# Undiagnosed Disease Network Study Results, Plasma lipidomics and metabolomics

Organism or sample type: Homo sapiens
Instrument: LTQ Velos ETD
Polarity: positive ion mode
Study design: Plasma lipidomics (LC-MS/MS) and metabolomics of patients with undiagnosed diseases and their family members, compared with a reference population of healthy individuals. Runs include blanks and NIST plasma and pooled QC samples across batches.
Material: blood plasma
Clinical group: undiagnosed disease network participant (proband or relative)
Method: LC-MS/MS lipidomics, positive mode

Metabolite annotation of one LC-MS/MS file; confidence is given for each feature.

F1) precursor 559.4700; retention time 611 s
559.4694|100 = C36H63O4+ (precursor); 541.4594|13 = C36H61O3+ loss of H2O; 523.4490|5 = C36H59O2+ loss of 2 H2O; 417.3714|4 = C28H49O2+ loss of C8H14O2; 447.3461|3 = C28H47O4+ loss of C8H16; 305.2466|3 = C20H33O2+; 319.2621|3 = C21H35O2+; 461.3611|3 = C29H49O4+ loss of C7H14; 279.2311|2 = C18H31O2+; 291.2316|2 = C19H31O2+; 333.2780|2 = C22H37O2+; 277.2153|2 = C18H29O2+; 403.3557|2 = C27H47O2+ loss of C9H16O2; 389.3409|2 = C26H45O2+ loss of C10H18O2; 109.1007|2 = C8H13+; 475.3765|2 = C30H51O4+ loss of C6H12; 433.3294|2 = C27H45O4+ loss of C9H18; 431.3873|2 = C29H51O2+ loss of C7H12O2; 97.1007|2 = C7H13+; 95.0850|2 = C7H11+; 265.2155|2 = C17H29O2+; 375.3251|2 = C25H43O2+ loss of C11H20O2
Best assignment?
The ion is C36H63O4+. Class: Fatty Acyls.

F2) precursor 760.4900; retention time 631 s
184.0729|100 = C5H15NO4P+; 164.9202|18; 133.0855|14; 281.0512|13; 283.0469|6; 341.0172|6; 343.0148|6; 221.0851|6; 570.2213|6; 149.0438|5 = C5H9O5+; 282.0527|4; 355.0678|4; 177.1122|4; 630.8223|4; 329.2397|4; 204.0554|4; 323.2244|4; 118.9717|4; 342.0226|4; 128.9533|4; 185.0763|3; 154.0190|3
Annotation?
Formula only (level 4): ion C43H71NO8P+; adduct uncertain.

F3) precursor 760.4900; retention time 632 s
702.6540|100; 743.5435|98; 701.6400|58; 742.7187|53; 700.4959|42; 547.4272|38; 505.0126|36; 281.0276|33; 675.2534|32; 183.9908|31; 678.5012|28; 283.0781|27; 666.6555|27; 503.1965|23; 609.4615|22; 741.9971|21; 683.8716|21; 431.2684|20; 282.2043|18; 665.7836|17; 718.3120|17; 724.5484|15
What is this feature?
Unknown.

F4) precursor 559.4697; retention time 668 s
559.4703|100 = C36H63O4+ (precursor); 541.4602|12 = C36H61O3+ loss of H2O; 417.3721|5 = C28H49O2+ loss of C8H14O2; 305.2470|5 = C20H33O2+; 319.2625|4 = C21H35O2+; 461.3622|4 = C29H49O4+ loss of C7H14; 447.3457|4 = C28H47O4+ loss of C8H16; 523.4493|4 = C36H59O2+ loss of 2 H2O; 333.2779|4 = C22H37O2+; 403.3562|4 = C27H47O2+ loss of C9H16O2; 375.3253|4 = C25H43O2+ loss of C11H20O2; 291.2314|3 = C19H31O2+; 475.3774|3 = C30H51O4+ loss of C6H12; 95.0851|3 = C7H11+; 389.3412|3 = C26H45O2+ loss of C10H18O2; 279.2312|2 = C18H31O2+; 109.1008|2 = C8H13+; 489.3933|2 = C31H53O4+ loss of C5H10; 293.2471|2 = C19H33O2+; 363.2526|2 = C22H35O4+ loss of C14H28; 277.2156|2 = C18H29O2+; 97.1008|2 = C7H13+
Identity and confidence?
The ion is C36H63O4+. Class: Fatty Acyls.

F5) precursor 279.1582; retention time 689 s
149.0230|100 = C8H5O3+ loss of C8H18O; 95.0851|12 = C7H11+ loss of C9H12O4; 123.1168|6 = C9H15+ loss of C7H8O4; 137.1320|6 = C10H17+ loss of C6H6O4; 109.1006|5 = C8H13+ loss of C8H10O4; 121.1013|3 = C9H13+ loss of C7H10O4; 151.1470|3; 135.1152|3
What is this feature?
Level 3: C16H22O4 | [M+H]+ | Dibutyl phthalate or isomer | CCCCOC(=O)c1ccccc1C(=O)OCCCC. Class: Benzenoids / Benzene and substituted derivatives.

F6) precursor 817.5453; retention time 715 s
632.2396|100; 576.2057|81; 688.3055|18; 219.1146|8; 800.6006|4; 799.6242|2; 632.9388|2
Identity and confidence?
No annotation.

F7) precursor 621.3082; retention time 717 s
509.1854|100 = C25H35O7P2+ loss of C8H16; 621.3100|94 = C33H51O7P2+ (precursor); 279.1143|49 = C15H20O3P+; 453.1227|46 = C21H27O7P2+ loss of C12H24; 271.2057|43 = C19H27O+; 223.0519|37 = C11H12O3P+; 335.1772|27; 433.1541|27 = C19H31O7P2+ loss of C14H20; 215.1431|24 = C15H19O+; 565.2482|11 = C29H43O7P2+ loss of C4H8; 213.1639|9 = C16H21+; 510.1873|8; 159.0804|8 = C11H11O+; 243.1743|7 = C17H23O+; 397.0603|7 = C17H19O7P2+; 193.0412|6; 297.1251|5 = C15H22O4P+; 377.0912|5 = C15H23O7P2+; 241.1948|4 = C18H25+; 434.1575|4; 241.0626|4; 147.1167|3
What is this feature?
Likely formula C33H50O7P2 ([M+H]+, ion C33H51O7P2+). Class: Benzene and substituted derivatives.
Structure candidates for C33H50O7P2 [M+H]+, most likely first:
- CC(C)(C)c1ccc(OP2OCC3(CO2)COP(=O)(Oc2ccc(C(C)(C)C)cc2C(C)(C)C)OC3)c(C(C)(C)C)c1 30%
- CC(C)(C)c1ccc(OP2(=O)OCC3(CO2)COP(=O)(c2ccc(C(C)(C)C)cc2C(C)(C)C)OC3)c(C(C)(C)C)c1 (in silico) 4%
- not listed 66%

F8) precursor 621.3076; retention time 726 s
621.3088|100 = C33H51O7P2+ (precursor); 509.1844|89 = C25H35O7P2+ loss of C8H16; 453.1219|41 = C21H27O7P2+ loss of C12H24; 279.1137|41 = C15H20O3P+; 271.2052|35 = C19H27O+; 223.0515|33 = C11H12O3P+; 433.1533|25 = C19H31O7P2+ loss of C14H20; 335.1766|22 = C19H28O3P+; 215.1427|21 = C15H19O+; 565.2471|10 = C29H43O7P2+ loss of C4H8; 213.1636|7 = C16H21+; 243.1739|6 = C17H23O+; 159.0801|6 = C11H11O+; 397.0596|6 = C17H19O7P2+; 193.0409|5; 377.0909|5 = C15H23O7P2+; 297.1243|4 = C15H22O4P+; 241.0621|4 = C11H14O4P+; 147.1164|3; 241.1943|3; 321.0282|2; 197.1322|2
Annotation?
Likely formula C33H50O7P2 ([M+H]+, ion C33H51O7P2+). Class: Benzene and substituted derivatives.
Structure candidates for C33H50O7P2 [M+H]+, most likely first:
- CC(C)(C)c1ccc(OP2OCC3(CO2)COP(=O)(Oc2ccc(C(C)(C)C)cc2C(C)(C)C)OC3)c(C(C)(C)C)c1 30%
- CC(C)(C)c1ccc(OP2(=O)OCC3(CO2)COP(=O)(c2ccc(C(C)(C)C)cc2C(C)(C)C)OC3)c(C(C)(C)C)c1 (in silico) 4%
- not listed 66%
